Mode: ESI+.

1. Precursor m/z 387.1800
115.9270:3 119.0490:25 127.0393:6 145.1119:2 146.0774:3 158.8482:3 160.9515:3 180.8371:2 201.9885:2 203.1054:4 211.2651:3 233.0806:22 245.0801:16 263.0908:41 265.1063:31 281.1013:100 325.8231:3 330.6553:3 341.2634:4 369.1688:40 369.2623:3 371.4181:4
Best ion formula, uncertain: C22H27O6+. It comes off at 17.2 min.
Annotated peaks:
- 369.1688 = C22H25O5+ (H2O lost)
- 281.1013 = C14H17O6+ (C8H10 lost)
- 265.1063 = C14H17O5+ (C8H10O lost)
- 263.0908 = C14H15O5+ (C8H12O lost)
- 245.0801 = C14H13O4+ (C8H14O2 lost)
- 233.0806 = C13H13O4+ (C9H14O2 lost)
- 127.0393 = C6H7O3+
- 119.0490 = C8H7O+

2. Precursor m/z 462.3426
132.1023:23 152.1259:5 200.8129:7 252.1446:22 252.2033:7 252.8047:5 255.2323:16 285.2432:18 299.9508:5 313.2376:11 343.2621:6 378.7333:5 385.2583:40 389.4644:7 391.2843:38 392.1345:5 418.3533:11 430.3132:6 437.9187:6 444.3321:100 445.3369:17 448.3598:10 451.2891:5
C24H48NO7+; most likely C24H47NO7 as [M+H]+. No structure assigned. It comes off at 21.3 min.
Ranked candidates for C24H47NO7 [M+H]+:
- LDGCC 14:0, CCCCCCCCCCCCCC(=O)OCC(O)COC(OCC[N+](C)(C)C)C(=O)[O-], p=24%
- not listed, p=76%
Annotated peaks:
- 444.3321 = C24H46NO6+ (H2O lost)
- 418.3533 = C23H48NO5+ (CO2 lost)
- 391.2843 = C24H39O4+ (H9NO3 lost)
- 385.2583 = C21H37O6+ (C3H11NO lost)
- 313.2376 = C18H33O4+ (C6H15NO3 lost)
- 285.2432 = C17H33O3+ (C7H15NO4 lost)
- 255.2323 = C16H31O2+
- 252.1446 = C10H22NO6+
- 132.1023 = C6H14NO2+

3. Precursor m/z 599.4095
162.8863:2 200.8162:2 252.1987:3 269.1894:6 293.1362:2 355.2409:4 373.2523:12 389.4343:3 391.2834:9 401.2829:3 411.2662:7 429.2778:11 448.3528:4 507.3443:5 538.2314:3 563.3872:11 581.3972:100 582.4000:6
Composition C40H55O4+; not identified further. Class: Prenol lipids. It comes off at 26.0 min.
Annotated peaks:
- 581.3972 = C40H53O3+ (H2O lost)
- 563.3872 = C40H51O2+ (2 H2O lost)
- 429.2778 = C30H37O2+ (C10H18O2 lost)
- 391.2834 = C24H39O4+
- 373.2523 = C27H33O+
- 355.2409 = C27H31+
- 269.1894 = C19H25O+

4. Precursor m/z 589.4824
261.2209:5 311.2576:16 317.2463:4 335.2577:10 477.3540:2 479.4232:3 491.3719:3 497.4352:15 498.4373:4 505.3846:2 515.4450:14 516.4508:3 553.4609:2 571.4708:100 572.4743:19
C37H65O5+; most likely C37H64O5 as [M+H]+. No structure assigned. Class: Glycerolipids. It comes off at 31.1 min.
Annotated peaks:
- 571.4708 = C37H63O4+ (H2O lost)
- 515.4450 = C34H59O3+ (C3H6O2 lost)
- 497.4352 = C34H57O2+ (C3H8O3 lost)
- 335.2577 = C21H35O3+
- 311.2576 = C19H35O3+
- 261.2209 = C18H29O+

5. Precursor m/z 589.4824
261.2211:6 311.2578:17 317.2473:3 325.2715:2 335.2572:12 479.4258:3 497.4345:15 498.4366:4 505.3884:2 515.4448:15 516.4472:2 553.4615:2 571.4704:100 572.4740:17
C37H65O5+; most likely C37H64O5 as [M+H]+. No structure assigned. Class: Glycerolipids. It comes off at 31.5 min.
Annotated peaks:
- 571.4704 = C37H63O4+ (H2O lost)
- 515.4448 = C34H59O3+ (C3H6O2 lost)
- 497.4345 = C34H57O2+ (C3H8O3 lost)
- 335.2572 = C21H35O3+
- 311.2578 = C19H35O3+
- 261.2211 = C18H29O+

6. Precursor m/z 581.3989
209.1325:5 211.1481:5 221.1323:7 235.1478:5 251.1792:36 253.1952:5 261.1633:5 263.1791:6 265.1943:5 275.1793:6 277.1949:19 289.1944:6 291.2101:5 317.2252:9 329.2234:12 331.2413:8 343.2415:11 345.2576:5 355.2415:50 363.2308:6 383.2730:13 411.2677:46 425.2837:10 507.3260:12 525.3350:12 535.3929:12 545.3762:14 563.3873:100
Composition C40H53O3+; not identified further. Class: Prenol lipids. It comes off at 32.2 min.
Annotated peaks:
- 563.3873 = C40H51O2+ (H2O lost)
- 545.3762 = C40H49O+ (2 H2O lost)
- 535.3929 = C39H51O+ (CH2O2 lost)
- 525.3350 = C36H45O3+ (C4H8 lost)
- 507.3260 = C36H43O2+ (C4H10O lost)
- 425.2837 = C31H37O+ (C9H16O2 lost)
- 411.2677 = C30H35O+ (C10H18O2 lost)
- 383.2730 = C29H35+ (C11H18O3 lost)
- 363.2308 = C25H31O2+
- 355.2415 = C27H31+
- 345.2576 = C26H33+
- 343.2415 = C26H31+
- 331.2413 = C25H31+
- 291.2101 = C22H27+
- 289.1944 = C22H25+
- 277.1949 = C21H25+
- 275.1793 = C21H23+
- 265.1943 = C20H25+
- 263.1791 = C20H23+
- 261.1633 = C20H21+
- 253.1952 = C19H25+
- 251.1792 = C19H23+
- 235.1478 = C18H19+
- 221.1323 = C17H17+
- 211.1481 = C16H19+
- 209.1325 = C16H17+

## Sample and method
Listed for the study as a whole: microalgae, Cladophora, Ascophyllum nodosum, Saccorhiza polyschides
Acquired on: LTQ Orbitrap
Study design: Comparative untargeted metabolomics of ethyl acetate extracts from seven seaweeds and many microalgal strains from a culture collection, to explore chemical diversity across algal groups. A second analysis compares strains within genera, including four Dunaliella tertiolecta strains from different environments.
Strain: CCAP 927-19
Material: microalgal culture extract
Extract: ethyl acetate
Project: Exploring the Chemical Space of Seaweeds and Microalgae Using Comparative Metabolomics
